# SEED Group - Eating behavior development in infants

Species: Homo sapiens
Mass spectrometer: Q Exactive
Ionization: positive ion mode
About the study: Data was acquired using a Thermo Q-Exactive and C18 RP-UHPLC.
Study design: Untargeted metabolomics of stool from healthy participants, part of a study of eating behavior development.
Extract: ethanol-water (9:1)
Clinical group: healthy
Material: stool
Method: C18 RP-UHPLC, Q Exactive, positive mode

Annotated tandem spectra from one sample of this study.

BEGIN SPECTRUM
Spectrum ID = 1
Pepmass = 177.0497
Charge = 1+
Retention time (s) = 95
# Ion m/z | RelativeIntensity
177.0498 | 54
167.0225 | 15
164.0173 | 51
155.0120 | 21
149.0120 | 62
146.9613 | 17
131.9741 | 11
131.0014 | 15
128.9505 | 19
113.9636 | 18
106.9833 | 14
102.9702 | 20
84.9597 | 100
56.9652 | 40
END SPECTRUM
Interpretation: No annotation.

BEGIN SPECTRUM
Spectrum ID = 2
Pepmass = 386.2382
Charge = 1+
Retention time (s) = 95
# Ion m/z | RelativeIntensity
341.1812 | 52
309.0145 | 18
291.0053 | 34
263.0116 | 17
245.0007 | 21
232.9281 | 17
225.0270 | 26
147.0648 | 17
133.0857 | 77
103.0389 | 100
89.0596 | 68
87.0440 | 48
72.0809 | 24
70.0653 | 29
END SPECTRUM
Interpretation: The ion is C16H36NO9+.
Annotated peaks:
- 87.0440 C4H7O2+
- 89.0596 C4H9O2+
- 103.0389 C4H7O3+
- 147.0648 C6H11O4+
- 341.1812 C14H29O9+

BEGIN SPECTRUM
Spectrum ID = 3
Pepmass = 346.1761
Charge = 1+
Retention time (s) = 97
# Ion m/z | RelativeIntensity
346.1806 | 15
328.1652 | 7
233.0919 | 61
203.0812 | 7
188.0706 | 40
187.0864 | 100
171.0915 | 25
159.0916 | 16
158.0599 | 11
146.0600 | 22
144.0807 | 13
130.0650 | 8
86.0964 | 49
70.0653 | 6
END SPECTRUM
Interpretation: Likely formula C18H23N3O4 ([M+H]+, ion C18H24N3O4+). Likely class: Carboxylic acids and derivatives.
Annotated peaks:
- 70.0653 C4H8N+
- 86.0964 C5H12N+
- 130.0650 C9H8N+
- 144.0807 C10H10N+
- 146.0600 C9H8NO+
- 158.0599 C10H8NO+
- 159.0916 C10H11N2+
- 171.0915 C11H11N2+
- 187.0864 C11H11N2O+
- 188.0706 C11H10NO2+
- 203.0812 C11H11N2O2+
- 233.0919 C12H13N2O3+
- 328.1652 C18H22N3O3+

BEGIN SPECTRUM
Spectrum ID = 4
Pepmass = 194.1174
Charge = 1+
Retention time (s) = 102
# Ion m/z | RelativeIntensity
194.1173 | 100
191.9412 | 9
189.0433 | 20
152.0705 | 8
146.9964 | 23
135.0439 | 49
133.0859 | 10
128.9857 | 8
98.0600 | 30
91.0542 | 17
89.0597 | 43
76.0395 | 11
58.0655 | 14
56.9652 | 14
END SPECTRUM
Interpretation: The ion is C11H16NO2+.
Structure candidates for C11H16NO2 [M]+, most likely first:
- C[N+](C)(C)CC(=O)c1ccc(O)cc1 (in silico), p=0.06
- (4-carboxyphenyl)methyl-trimethylazanium, C[N+](C)(C)Cc1ccc(C(=O)O)cc1, p=0.04
- not listed, p=0.90
Annotated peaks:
- 58.0655 C3H8N+
- 76.0395 C2H6NO2+
- 91.0542 C7H7+
- 98.0600 C5H8NO+
- 135.0439 C8H7O2+
- 152.0705 C8H10NO2+
- 194.1173 C11H16NO2+ precursor

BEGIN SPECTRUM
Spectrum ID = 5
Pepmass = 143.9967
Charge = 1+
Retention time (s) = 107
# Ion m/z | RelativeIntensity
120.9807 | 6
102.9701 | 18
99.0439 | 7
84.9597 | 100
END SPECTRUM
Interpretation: Unknown.

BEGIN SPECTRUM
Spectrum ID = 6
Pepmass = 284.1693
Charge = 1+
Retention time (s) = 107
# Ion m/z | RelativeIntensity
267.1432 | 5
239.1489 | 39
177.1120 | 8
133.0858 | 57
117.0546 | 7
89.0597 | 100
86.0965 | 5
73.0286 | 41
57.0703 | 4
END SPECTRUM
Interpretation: Likely formula C11H22O7 ([M+NH4]+, ion C11H26NO7+). Likely class: Carboxylic acids and derivatives.
Structure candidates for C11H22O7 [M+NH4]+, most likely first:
- O=COCCOCCOCCOCCOCCO (in silico), p=0.21
- not listed, p=0.79
Annotated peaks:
- 57.0703 C4H9+
- 73.0286 C3H5O2+
- 89.0597 C4H9O2+
- 117.0546 C5H9O3+
- 177.1120 C8H17O4+
- 239.1489 C10H23O6+
- 267.1432 C11H23O7+

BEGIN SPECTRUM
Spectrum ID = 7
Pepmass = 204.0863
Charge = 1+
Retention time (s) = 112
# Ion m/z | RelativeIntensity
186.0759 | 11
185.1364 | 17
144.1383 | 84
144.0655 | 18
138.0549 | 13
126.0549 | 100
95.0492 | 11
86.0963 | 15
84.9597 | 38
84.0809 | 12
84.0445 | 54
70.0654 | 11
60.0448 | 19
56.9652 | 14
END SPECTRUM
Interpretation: The ion is C8H14NO5+.
Annotated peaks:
- 60.0448 C2H6NO+
- 70.0654 C4H8N+
- 84.0445 C4H6NO+
- 84.0809 C5H10N+
- 86.0963 C5H12N+
- 95.0492 C6H7O+
- 126.0549 C6H8NO2+
- 138.0549 C7H8NO2+
- 144.0655 C6H10NO3+
- 186.0759 C8H12NO4+

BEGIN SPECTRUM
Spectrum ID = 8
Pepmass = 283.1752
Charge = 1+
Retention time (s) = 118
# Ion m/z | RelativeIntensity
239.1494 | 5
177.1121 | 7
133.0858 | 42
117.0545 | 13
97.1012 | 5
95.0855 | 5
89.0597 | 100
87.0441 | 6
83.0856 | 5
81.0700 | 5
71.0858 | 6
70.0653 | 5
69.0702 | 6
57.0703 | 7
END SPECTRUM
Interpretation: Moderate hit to Hexaethylene glycol, OCCOCCOCCOCCOCCOCCO; C12H26O7 as [M+H]+. The formula is firmer than the structure.
Annotated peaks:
- 87.0441 C4H7O2+
- 89.0597 C4H9O2+
- 177.1121 C8H17O4+
- 239.1494 C10H23O6+

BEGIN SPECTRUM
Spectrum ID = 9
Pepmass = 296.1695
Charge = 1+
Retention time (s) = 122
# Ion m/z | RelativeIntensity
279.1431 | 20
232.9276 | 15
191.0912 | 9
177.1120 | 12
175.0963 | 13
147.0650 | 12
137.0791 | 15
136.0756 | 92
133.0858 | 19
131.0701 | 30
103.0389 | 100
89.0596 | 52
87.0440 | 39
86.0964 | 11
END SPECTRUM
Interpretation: The ion is C12H26NO7+.
Annotated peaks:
- 87.0440 C4H7O2+
- 89.0596 C4H9O2+
- 103.0389 C4H7O3+
- 131.0701 C6H11O3+
- 147.0650 C6H11O4+
- 175.0963 C8H15O4+
- 177.1120 C8H17O4+
- 191.0912 C8H15O5+
- 279.1431 C12H23O7+

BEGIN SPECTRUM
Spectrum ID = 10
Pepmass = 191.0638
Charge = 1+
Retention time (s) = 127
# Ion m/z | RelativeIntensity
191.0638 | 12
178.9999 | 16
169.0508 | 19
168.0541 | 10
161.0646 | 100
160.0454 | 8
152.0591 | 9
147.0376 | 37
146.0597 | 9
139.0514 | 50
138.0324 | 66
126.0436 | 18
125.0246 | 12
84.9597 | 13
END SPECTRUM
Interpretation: Not annotated.

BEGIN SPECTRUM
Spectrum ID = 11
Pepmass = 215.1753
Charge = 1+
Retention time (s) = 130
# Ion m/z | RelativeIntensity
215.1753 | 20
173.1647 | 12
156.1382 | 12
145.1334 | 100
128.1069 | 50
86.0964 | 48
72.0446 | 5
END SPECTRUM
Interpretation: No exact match. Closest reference: a known compound, CCC(=O)NCCCCCNC(C)=O ([M+H]+ 201.1598), shifted by +14.0157 (+CH2). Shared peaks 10, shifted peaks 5. So [M+H]+ of C11H22N2O2. Reads as one more CH2 (methylated form or homolog).
Annotated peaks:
- 72.0446 C3H6NO+
- 86.0964 C5H12N+
- 128.1069 C7H14NO+
- 145.1334 C7H17N2O+
- 156.1382 C9H18NO+
- 173.1647 C9H21N2O+
- 215.1753 C11H23N2O2+ precursor

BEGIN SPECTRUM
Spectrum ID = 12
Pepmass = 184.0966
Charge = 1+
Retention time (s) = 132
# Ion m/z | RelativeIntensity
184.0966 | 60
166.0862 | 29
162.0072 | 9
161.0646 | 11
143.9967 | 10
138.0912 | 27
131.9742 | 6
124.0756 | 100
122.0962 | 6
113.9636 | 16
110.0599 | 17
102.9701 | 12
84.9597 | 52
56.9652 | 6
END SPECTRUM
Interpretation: The ion is C9H14NO3+.
Annotated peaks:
- 110.0599 C6H8NO+
- 122.0962 C8H12N+
- 124.0756 C7H10NO+
- 138.0912 C8H12NO+
- 166.0862 C9H12NO2+
- 184.0966 C9H14NO3+ precursor

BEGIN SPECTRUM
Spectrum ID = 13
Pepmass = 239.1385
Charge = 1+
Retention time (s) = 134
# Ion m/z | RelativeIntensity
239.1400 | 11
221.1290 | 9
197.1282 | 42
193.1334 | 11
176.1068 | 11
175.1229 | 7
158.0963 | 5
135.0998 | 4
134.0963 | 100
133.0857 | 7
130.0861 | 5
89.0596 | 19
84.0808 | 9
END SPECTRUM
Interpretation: Likely formula C12H18N2O3 ([M+H]+, ion C12H19N2O3+). Likely class: Carboxylic acids and derivatives.
Structure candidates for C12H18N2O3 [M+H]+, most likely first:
- CC(=O)NC(CCCCn1cccc1)C(=O)O (in silico), p=0.13
- CC(=O)c1cccn1CCCCC(N)C(=O)O (in silico), p=0.06
- not listed, p=0.81
Annotated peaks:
- 84.0808 C5H10N+
- 130.0861 C6H12NO2+
- 134.0963 C9H12N+
- 158.0963 C11H12N+
- 175.1229 C11H15N2+
- 176.1068 C11H14NO+
- 193.1334 C11H17N2O+
- 197.1282 C10H17N2O2+
- 221.1290 C12H17N2O2+
- 239.1400 C12H19N2O3+ precursor

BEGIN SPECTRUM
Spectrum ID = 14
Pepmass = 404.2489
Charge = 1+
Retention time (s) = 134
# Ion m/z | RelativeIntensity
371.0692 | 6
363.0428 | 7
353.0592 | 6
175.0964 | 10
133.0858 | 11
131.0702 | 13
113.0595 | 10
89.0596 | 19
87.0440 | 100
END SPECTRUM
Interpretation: The ion is C16H38NO10+. Another ion of the same compound would help confirm this.
Annotated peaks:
- 87.0440 C4H7O2+
- 89.0596 C4H9O2+
- 113.0595 C6H9O2+
- 131.0702 C6H11O3+
- 175.0964 C8H15O4+

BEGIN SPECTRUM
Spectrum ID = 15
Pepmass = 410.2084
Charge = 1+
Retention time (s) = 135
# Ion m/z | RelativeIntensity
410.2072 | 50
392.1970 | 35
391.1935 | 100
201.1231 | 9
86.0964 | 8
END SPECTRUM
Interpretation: Unassigned.

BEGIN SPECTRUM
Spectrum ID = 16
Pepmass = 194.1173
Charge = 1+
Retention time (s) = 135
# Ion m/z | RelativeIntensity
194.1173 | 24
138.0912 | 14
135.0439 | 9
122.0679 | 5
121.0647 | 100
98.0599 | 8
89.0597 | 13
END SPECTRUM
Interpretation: [M+H]+ of C11H15NO2; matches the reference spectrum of C(C)C(=O)NCCc1ccc(O)cc1.
Annotated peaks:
- 98.0599 C5H8NO+
- 121.0647 C8H9O+ (piece *CCc1ccc(O)cc1)
- 135.0439 C8H7O2+
- 138.0912 C8H12NO+ (piece *NCCc1ccc(O)cc1)
- 194.1173 C11H16NO2+ precursor

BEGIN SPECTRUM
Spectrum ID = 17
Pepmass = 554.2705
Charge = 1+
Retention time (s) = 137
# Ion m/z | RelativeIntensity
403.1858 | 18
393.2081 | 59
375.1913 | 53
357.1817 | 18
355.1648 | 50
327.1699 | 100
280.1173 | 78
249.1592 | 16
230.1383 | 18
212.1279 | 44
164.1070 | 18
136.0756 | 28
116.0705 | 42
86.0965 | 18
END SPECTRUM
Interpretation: Likely formula C26H39N3O10 ([M+H]+, ion C26H40N3O10+).
Structure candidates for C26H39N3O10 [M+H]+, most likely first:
- CC(C)CC(NC(=O)C(Cc1ccc(O)cc1)NCC(=O)C(O)C(O)C(O)CO)C(=O)N1CCCC1C(=O)O (in silico), p=0.07
- CCC(C)C(NC(=O)C(Cc1ccc(O)cc1)NCC(=O)C(O)C(O)C(O)CO)C(=O)N1CCCC1C(=O)O (in silico), p=0.05
- not listed, p=0.88
Annotated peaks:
- 86.0965 C5H12N+
- 116.0705 C5H10NO2+
- 136.0756 C8H10NO+
- 164.1070 C10H14NO+
- 212.1279 C11H18NO3+
- 230.1383 C11H20NO4+
- 249.1592 C14H21N2O2+
- 280.1173 C14H18NO5+
- 327.1699 C19H23N2O3+
- 357.1817 C20H25N2O4+
- 375.1913 C20H27N2O5+
- 403.1858 C21H27N2O6+

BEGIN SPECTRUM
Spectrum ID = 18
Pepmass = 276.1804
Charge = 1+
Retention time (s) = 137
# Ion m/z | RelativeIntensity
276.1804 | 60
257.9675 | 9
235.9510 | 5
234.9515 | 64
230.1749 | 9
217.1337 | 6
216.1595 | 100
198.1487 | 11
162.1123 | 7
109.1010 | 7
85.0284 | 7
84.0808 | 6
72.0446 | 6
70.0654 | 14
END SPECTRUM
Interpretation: The ion is C13H26NO5+.
Annotated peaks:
- 70.0654 C4H8N+
- 72.0446 C3H6NO+
- 84.0808 C5H10N+
- 85.0284 C4H5O2+
- 109.1010 C8H13+
- 162.1123 C7H16NO3+
- 198.1487 C11H20NO2+
- 216.1595 C11H22NO3+
- 230.1749 C12H24NO3+
- 276.1804 C13H26NO5+ precursor

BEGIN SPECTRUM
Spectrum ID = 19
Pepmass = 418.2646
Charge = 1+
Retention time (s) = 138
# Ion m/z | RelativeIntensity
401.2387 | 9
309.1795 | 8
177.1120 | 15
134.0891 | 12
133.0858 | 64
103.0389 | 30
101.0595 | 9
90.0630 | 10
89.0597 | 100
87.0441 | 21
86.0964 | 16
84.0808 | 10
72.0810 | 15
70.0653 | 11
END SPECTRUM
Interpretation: Likely formula C17H36O10 ([M+NH4]+, ion C17H40NO10+).
Annotated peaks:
- 87.0441 C4H7O2+
- 89.0597 C4H9O2+
- 101.0595 C5H9O2+
- 103.0389 C4H7O3+
- 177.1120 C8H17O4+
- 401.2387 C17H37O10+

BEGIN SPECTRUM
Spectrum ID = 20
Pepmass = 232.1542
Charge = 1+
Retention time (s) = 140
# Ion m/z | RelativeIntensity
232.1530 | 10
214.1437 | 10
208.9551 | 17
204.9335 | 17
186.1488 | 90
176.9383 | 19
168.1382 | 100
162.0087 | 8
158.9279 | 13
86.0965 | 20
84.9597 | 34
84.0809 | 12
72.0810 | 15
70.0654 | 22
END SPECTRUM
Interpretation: The ion is C11H22NO4+. Likely class: Carboxylic acids and derivatives.
Annotated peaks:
- 70.0654 C4H8N+
- 72.0810 C4H10N+
- 84.0809 C5H10N+
- 86.0965 C5H12N+
- 168.1382 C10H18NO+
- 186.1488 C10H20NO2+
- 214.1437 C11H20NO3+
- 232.1530 C11H22NO4+ precursor

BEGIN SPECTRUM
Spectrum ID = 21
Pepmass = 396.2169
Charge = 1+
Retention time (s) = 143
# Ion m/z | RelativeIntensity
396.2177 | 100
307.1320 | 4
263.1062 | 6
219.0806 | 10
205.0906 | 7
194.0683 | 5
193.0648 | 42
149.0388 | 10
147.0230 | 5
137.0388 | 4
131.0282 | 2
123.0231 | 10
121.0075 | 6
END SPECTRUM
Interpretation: No annotation.

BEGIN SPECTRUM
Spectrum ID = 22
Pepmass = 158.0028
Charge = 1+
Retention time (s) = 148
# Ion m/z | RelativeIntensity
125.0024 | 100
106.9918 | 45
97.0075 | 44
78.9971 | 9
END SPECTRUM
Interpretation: Unknown.

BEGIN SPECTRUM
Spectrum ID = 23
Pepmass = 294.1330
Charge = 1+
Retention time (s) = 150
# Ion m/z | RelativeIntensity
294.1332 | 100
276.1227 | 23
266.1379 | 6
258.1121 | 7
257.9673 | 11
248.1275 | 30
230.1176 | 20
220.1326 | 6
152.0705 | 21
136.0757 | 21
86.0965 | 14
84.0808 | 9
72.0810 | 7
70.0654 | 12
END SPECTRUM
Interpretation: Likely formula C15H19NO5 ([M+H]+, ion C15H20NO5+).
Annotated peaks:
- 70.0654 C4H8N+
- 72.0810 C4H10N+
- 84.0808 C5H10N+
- 86.0965 C5H12N+
- 136.0757 C8H10NO+
- 152.0705 C8H10NO2+
- 220.1326 C13H18NO2+
- 230.1176 C14H16NO2+
- 248.1275 C14H18NO3+
- 258.1121 C15H16NO3+
- 266.1379 C14H20NO4+
- 276.1227 C15H18NO4+
- 294.1332 C15H20NO5+ precursor

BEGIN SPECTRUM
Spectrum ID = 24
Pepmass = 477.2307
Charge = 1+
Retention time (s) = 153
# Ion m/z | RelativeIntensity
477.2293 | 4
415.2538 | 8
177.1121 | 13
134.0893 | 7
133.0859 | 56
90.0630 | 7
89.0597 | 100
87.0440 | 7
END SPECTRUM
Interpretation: The ion is C21H34N4NaO7+. Another ion of the same compound would help confirm this.
Annotated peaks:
- 87.0440 C4H7O2+
- 89.0597 C4H9O2+
- 177.1121 C8H17O4+
- 477.2293 C21H34N4NaO7+ precursor

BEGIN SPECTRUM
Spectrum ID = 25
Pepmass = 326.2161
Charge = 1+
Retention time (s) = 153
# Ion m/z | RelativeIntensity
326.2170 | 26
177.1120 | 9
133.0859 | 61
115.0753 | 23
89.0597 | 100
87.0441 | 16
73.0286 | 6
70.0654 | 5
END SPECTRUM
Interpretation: Likely formula C14H28O7 ([M+NH4]+, ion C14H32NO7+).
Structure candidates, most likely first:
- 21-Crown-7, C1COCCOCCOCCOCCOCCOCCO1 as [M+NH4]+, p=0.45
- C=COCCOCCOCCOCCOCCOCCO as [M+NH4]+, p=0.12
- 2-methyl-1,3,6,9,12,15,18-heptaoxacycloicosane, CC1OCCOCCOCCOCCOCCOCCO1 as [M+NH4]+, p=0.07
- NCCOCCOCCOCCOCCOCCOCCO as [M+H]+, p=0.03
- not listed, p=0.33
Annotated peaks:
- 73.0286 C3H5O2+
- 87.0441 C4H7O2+
- 89.0597 C4H9O2+
- 115.0753 C6H11O2+
- 177.1120 C8H17O4+
- 326.2170 C14H32NO7+ precursor

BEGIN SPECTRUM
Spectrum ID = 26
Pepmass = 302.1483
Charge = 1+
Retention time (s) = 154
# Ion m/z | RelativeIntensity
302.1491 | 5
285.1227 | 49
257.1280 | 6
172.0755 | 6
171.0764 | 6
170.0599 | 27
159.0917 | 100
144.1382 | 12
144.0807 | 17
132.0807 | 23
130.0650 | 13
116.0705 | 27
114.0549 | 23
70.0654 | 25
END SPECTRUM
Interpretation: Tentative: trp-pro (C16H19N3O3, [M+H]+), NC(Cc1c[nH]c2ccccc12)C(=O)N1CCCC1C(=O)O, or a close isomer.
Annotated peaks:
- 132.0807 C9H10N+
- 144.0807 C10H10N+
- 159.0917 C10H11N2+
- 170.0599 C11H8NO+
- 257.1280 C15H17N2O2+
- 285.1227 C16H17N2O3+
- 302.1491 C16H20N3O3+ precursor

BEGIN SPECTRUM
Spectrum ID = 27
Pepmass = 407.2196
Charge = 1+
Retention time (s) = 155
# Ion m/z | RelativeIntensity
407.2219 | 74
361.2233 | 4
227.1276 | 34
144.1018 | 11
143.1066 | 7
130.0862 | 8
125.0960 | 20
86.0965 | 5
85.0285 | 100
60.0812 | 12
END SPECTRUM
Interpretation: Likely formula C18H34N2O6S ([M+H]+, ion C18H35N2O6S+).
Structure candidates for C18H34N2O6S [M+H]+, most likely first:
- CCCCCC(CC(=O)OC(CC(=O)[O-])C[N+](C)(C)C)SCC(N)C(=O)O (in silico), p=0.19
- not listed, p=0.81
Annotated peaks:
- 60.0812 C3H10N+
- 85.0285 C4H5O2+
- 86.0965 C5H12N+
- 125.0960 C8H13O+
- 130.0862 C6H12NO2+
- 143.1066 C8H15O2+
- 144.1018 C7H14NO2+
- 227.1276 C12H19O4+
- 407.2219 C18H35N2O6S+ precursor

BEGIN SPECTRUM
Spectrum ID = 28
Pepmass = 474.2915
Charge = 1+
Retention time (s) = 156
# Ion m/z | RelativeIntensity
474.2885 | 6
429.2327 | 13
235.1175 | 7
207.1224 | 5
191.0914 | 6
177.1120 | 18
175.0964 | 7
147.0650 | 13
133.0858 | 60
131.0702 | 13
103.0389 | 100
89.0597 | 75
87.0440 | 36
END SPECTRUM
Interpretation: Likely formula C20H40O11 ([M+NH4]+, ion C20H44NO11+).
Structure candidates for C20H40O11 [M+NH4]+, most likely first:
- CCOC(=O)COCCOCCOCCOCCOCCOCCOCCOCCO (in silico), p=0.19
- not listed, p=0.81
Annotated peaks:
- 87.0440 C4H7O2+
- 89.0597 C4H9O2+
- 103.0389 C4H7O3+
- 131.0702 C6H11O3+
- 147.0650 C6H11O4+
- 175.0964 C8H15O4+
- 177.1120 C8H17O4+
- 191.0914 C8H15O5+
- 207.1224 C9H19O5+
- 235.1175 C10H19O6+
- 429.2327 C18H37O11+
- 474.2885 C20H44NO11+ precursor

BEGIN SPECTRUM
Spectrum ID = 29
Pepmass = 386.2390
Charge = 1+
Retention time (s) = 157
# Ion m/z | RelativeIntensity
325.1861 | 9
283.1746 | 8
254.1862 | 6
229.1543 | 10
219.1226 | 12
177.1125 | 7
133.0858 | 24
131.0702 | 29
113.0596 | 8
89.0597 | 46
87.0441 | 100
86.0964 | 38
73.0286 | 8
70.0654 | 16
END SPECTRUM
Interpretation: The ion is C16H36NO9+.
Annotated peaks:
- 73.0286 C3H5O2+
- 87.0441 C4H7O2+
- 89.0597 C4H9O2+
- 113.0596 C6H9O2+
- 131.0702 C6H11O3+
- 177.1125 C8H17O4+
- 283.1746 C12H27O7+
- 325.1861 C14H29O8+

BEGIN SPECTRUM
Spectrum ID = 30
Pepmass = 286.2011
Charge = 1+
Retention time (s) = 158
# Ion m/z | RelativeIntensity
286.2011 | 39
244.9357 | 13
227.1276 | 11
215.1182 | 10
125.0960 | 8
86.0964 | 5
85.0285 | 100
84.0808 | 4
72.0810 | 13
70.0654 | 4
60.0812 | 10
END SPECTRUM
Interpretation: Fragments are those of a acylcarnitine. Mass fits CAR 8:1, C15H27NO4, as [M+H]+.
Annotated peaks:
- 60.0812 C3H10N+
- 70.0654 C4H8N+
- 72.0810 C4H10N+
- 84.0808 C5H10N+
- 85.0285 C4H5O2+
- 86.0964 C5H12N+
- 125.0960 C8H13O+
- 227.1276 C12H19O4+
- 286.2011 C15H28NO4+ precursor

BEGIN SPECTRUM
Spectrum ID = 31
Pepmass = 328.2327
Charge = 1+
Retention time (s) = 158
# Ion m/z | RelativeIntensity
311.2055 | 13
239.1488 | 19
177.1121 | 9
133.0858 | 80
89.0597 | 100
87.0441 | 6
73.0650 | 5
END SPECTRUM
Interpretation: Likely formula C14H30O7 ([M+NH4]+, ion C14H34NO7+).
Structure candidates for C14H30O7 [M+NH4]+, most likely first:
- CCOCCOCCOCCOCCOCCOCCO, p=0.48
- CCC(O)COCCOCCOCCOCCOCCO, p=0.03
- not listed, p=0.49
Annotated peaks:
- 73.0650 C4H9O+
- 87.0441 C4H7O2+
- 89.0597 C4H9O2+
- 177.1121 C8H17O4+
- 239.1488 C10H23O6+
- 311.2055 C14H31O7+

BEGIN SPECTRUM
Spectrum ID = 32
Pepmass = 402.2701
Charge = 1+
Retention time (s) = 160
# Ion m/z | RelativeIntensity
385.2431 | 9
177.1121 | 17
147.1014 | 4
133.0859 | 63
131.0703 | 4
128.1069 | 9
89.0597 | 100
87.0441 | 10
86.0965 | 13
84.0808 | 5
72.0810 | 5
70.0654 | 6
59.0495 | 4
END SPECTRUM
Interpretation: Likely formula C17H36O9 ([M+NH4]+, ion C17H40NO9+). Likely class: Organooxygen compounds.
Structure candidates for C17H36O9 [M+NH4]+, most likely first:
- COCCOCCOCCOCCOCCOCCOCCOCCO, p=0.23
- OCCOCCOCCOCCCOCCOCCOCCOCCO (in silico), p=0.06
- OCCOCCOCCCOCCOCCOCCOCCOCCO (in silico), p=0.03
- not listed, p=0.68
Annotated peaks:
- 59.0495 C3H7O+
- 87.0441 C4H7O2+
- 89.0597 C4H9O2+
- 131.0703 C6H11O3+
- 147.1014 C7H15O3+
- 177.1121 C8H17O4+
- 385.2431 C17H37O9+

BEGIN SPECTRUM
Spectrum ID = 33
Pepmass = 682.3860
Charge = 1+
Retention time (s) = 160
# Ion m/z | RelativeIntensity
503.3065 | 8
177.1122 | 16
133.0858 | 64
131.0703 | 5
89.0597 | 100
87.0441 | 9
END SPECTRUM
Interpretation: Likely formula C28H56O17 ([M+NH4]+, ion C28H60NO17+). Likely class: Organooxygen compounds.
Structure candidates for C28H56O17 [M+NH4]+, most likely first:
- OCCOCCOCCOCCOCCOCCOCCOCCOCCOCCOCCOC1OC(CO)C(O)C(O)C1O (in silico), p=0.16
- not listed, p=0.84
Annotated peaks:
- 87.0441 C4H7O2+
- 89.0597 C4H9O2+
- 131.0703 C6H11O3+
- 177.1122 C8H17O4+
- 503.3065 C22H47O12+
